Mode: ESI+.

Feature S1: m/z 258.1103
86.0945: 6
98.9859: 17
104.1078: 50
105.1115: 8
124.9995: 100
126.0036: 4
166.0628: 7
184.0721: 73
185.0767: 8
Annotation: Putatively Glycero-3-phosphocholine (C8H20NO6P, [M+H]+): C[N+](C)(C)CCOP(=O)([O-])OCC(O)CO. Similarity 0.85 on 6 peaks. RT 0.3 min.
Annotated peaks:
  166.0628: C5H13NO3P+ (*P(=O)([O-])OCC[N+](C)(C)C)
  124.9995: C2H6O4P+
  104.1078: C5H14NO+ choline

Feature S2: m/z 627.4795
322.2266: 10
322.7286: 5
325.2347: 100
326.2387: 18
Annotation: The ion is C34H68NaO8+. Likely class: Glycerolipids. RT 7.2 min.
Annotated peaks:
  325.2347: C17H34NaO4+

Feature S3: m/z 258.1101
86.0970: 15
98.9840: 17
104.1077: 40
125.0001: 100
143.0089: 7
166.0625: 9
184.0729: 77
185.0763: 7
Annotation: Level 2: Glycero-3-phosphocholine | C8H20NO6P | [M+H]+ | C[N+](C)(C)CCOP(=O)([O-])OCC(O)CO A positional isomer or stereoisomer could give the same spectrum. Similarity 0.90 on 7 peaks. RT 0.3 min.
Annotated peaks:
  184.0729: C5H15NO4P+ phosphocholine head group
  166.0625: C5H13NO3P+ (*P(=O)([O-])OCC[N+](C)(C)C)
  125.0001: C2H6O4P+
  104.1077: C5H14NO+ choline
  98.9840: H4O4P+
  86.0970: C5H12N+

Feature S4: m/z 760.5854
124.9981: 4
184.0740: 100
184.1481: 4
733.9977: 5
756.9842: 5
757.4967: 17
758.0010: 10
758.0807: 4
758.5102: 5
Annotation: Lipid: PC 34:1 (C42H82NO8P, [M+H]+). Only the total of carbons and double bonds is known. RT 9.7 min.
Annotated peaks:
  184.0740: C5H15NO4P+

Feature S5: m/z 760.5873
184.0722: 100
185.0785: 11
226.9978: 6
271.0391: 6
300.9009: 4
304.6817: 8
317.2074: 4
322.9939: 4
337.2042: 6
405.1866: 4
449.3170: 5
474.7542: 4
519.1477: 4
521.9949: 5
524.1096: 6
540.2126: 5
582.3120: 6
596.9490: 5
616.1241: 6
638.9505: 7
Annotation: Fragments are those of a phosphatidylcholine. Mass fits PC 34:1, C42H82NO8P, as [M+H]+. Sum composition; the individual chains are not resolved. RT 7.6 min.
Annotated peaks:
  184.0722: C9H12O4+•

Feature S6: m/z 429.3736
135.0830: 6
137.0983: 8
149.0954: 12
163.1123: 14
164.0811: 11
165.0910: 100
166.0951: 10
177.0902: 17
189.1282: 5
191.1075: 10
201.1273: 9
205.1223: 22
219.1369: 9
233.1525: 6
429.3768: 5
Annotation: The ion is C29H49O2+. RT 10.5 min.
Annotated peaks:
  429.3768: C29H49O2+ (precursor)
  233.1525: C15H21O2+
  219.1369: C14H19O2+
  205.1223: C13H17O2+
  201.1273: C14H17O+
  191.1075: C12H15O2+
  189.1282: C13H17O+
  177.0902: C11H13O2+
  165.0910: C10H13O2+
  163.1123: C11H15O+
  149.0954: C10H13O+
Chance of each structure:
  0.12 Cc1c(C)c2c(c(C)c1O)C=CC(C)(CCCC(C)CCCC(C)CCCC(C)C)O2 as [M+H]+
  0.09 Tocopherylquinone, CC1=C(C)C(=O)C(CCC(C)(O)CCCC(C)CCCC(C)CCCC(C)C)=C(C)C1=O as [M+H-H2O]+
  0.04 Cc1c(C)c2c(c(C)c1O)CCC(C)(CCCC(C)CCCC(C)CCCC(C)(C)O)O2 as [M+H-H2O]+
  0.03 13-hydroxy-alpha-tocopherol, Cc1c(C)c2c(c(C)c1O)CCC(C)(CCCC(C)CCCC(C)CCCC(C)CO)O2 as [M+H-H2O]+
  0.72 something else

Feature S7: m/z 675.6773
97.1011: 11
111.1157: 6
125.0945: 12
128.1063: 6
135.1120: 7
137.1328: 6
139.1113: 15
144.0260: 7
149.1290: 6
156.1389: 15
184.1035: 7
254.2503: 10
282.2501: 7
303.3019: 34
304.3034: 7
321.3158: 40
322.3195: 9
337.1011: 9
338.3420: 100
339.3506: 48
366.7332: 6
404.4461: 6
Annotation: The ion is C44H87N2O2+. RT 9.2 min.
Annotated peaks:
  338.3420: C22H44NO+
  321.3158: C22H41O+
  303.3019: C17H39N2O2+
  156.1389: C9H18NO+
  149.1290: C6H17N2O2+
  139.1113: C9H15O+
  137.1328: C10H17+
  135.1120: C5H15N2O2+
  128.1063: C7H14NO+
  97.1011: C7H13+

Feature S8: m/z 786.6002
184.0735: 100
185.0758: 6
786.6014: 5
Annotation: Level 3: PC 36:2 | C44H84NO8P | [M+H]+. Sum composition; the individual chains are not resolved. RT 9.6 min.
Annotated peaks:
  786.6014: C44H85NO8P+ (precursor)
  184.0735: C5H15NO4P+

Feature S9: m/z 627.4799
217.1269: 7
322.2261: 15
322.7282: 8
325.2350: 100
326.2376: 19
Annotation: The ion is C34H68NaO8+. RT 7.2 min.
Annotated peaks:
  325.2350: C17H34NaO4+

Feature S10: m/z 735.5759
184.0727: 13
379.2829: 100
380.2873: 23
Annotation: The ion is C42H80NaO8+. RT 8.1 min.
Annotated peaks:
  184.0727: C9H12O4+•

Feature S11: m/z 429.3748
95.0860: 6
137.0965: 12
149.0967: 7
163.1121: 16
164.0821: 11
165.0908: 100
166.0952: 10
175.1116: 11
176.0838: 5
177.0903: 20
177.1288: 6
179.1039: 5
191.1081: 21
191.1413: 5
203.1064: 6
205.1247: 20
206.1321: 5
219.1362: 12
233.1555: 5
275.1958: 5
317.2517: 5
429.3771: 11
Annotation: The ion is C29H49O2+. RT 10.5 min.
Annotated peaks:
  429.3771: C29H49O2+ (precursor)
  203.1064: C13H15O2+
  177.0903: C11H13O2+
  175.1116: C12H15O+
  165.0908: C10H13O2+
  163.1121: C11H15O+
  149.0967: C10H13O+
  137.0965: C9H13O+
  95.0860: C7H11+
Chance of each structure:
  0.12 Cc1c(C)c2c(c(C)c1O)C=CC(C)(CCCC(C)CCCC(C)CCCC(C)C)O2 as [M+H]+
  0.09 Tocopherylquinone, CC1=C(C)C(=O)C(CCC(C)(O)CCCC(C)CCCC(C)CCCC(C)C)=C(C)C1=O as [M+H-H2O]+
  0.04 Cc1c(C)c2c(c(C)c1O)CCC(C)(CCCC(C)CCCC(C)CCCC(C)(C)O)O2 as [M+H-H2O]+
  0.03 13-hydroxy-alpha-tocopherol, Cc1c(C)c2c(c(C)c1O)CCC(C)(CCCC(C)CCCC(C)CCCC(C)CO)O2 as [M+H-H2O]+
  0.72 something else

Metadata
Organism or sample type: Homo sapiens
Acquired on: maXis
Clinical group: healthy
Extract: methanol-water (4:1)
Method: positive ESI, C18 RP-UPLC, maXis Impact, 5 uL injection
Material: breast milk
Accession: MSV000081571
